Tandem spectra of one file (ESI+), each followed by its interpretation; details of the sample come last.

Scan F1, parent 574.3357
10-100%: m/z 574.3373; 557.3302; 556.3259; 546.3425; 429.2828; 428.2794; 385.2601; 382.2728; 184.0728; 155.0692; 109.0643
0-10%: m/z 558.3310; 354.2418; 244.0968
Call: Ion C32H48NO8+; neutral C32H47NO8, RDBE 10; structure open. Retention time: 12.1 min.
Peak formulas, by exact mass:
- 574.3373: C32H48NO8+ (precursor)
- 556.3259: C32H46NO7+ (loss of H2O)
- 546.3425: C31H48NO7+ (loss of CO)
- 428.2794: C26H38NO4+
- 385.2601: C24H35NO3+•
- 382.2728: C25H36NO2+
- 354.2418: C23H32NO2+
- 244.0968: C14H14NO3+
- 184.0728: C9H12O4+•
- 155.0692: C8H11O3+
- 109.0643: C7H9O+

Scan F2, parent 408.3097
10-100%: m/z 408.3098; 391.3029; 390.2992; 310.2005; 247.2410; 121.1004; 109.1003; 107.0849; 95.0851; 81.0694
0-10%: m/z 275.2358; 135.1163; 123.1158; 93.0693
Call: Likely formula C24H41NO4 ([M+H]+, ion C24H42NO4+). Retention time: 12.2 min.
Peak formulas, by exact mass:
- 408.3098: C24H42NO4+ (precursor)
- 390.2992: C24H40NO3+ (loss of H2O)
- 310.2005: C17H28NO4+ (loss of C7H14)
- 275.2358: C19H31O+
- 247.2410: C18H31+
- 135.1163: C10H15+
- 123.1158: C9H15+
- 121.1004: C9H13+
- 109.1003: C8H13+
- 107.0849: C8H11+
- 95.0851: C7H11+
- 93.0693: C7H9+
- 81.0694: C6H9+

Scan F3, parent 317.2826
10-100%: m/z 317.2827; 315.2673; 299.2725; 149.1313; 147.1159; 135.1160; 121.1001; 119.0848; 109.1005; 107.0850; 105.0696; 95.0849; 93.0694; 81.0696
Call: Ion formula C22H37O+; adduct and structure open. Retention time: 12.2 min.
Candidates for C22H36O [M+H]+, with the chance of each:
- CC(=O)C1(C)CCC2C3CCC4CCCCC4(C)C3CCC21C, p=0.10
- CCC1CCC2C3CCC4CC(=O)C(C)CC4(C)C3CCC12C, p=0.08
- something else, p=0.82
Peak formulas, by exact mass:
- 317.2827: C22H37O+ (precursor)
- 299.2725: C22H35+ (loss of H2O)
- 149.1313: C11H17+
- 147.1159: C11H15+
- 135.1160: C10H15+
- 121.1001: C9H13+
- 119.0848: C9H11+
- 109.1005: C8H13+
- 107.0850: C8H11+
- 105.0696: C8H9+
- 95.0849: C7H11+
- 93.0694: C7H9+
- 81.0696: C6H9+

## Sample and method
Species: Discodermia (sponge)
Preparation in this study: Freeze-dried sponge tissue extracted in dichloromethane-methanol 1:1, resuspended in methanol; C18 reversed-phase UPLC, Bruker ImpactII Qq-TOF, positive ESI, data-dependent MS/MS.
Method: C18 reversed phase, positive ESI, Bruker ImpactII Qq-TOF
Material: frozen sponge tissue
Extract: dichloromethane-methanol (1:1)
Setting: Solomon Islands
Title: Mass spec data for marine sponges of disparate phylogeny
Keywords: Marine sponge, Natural products
MassIVE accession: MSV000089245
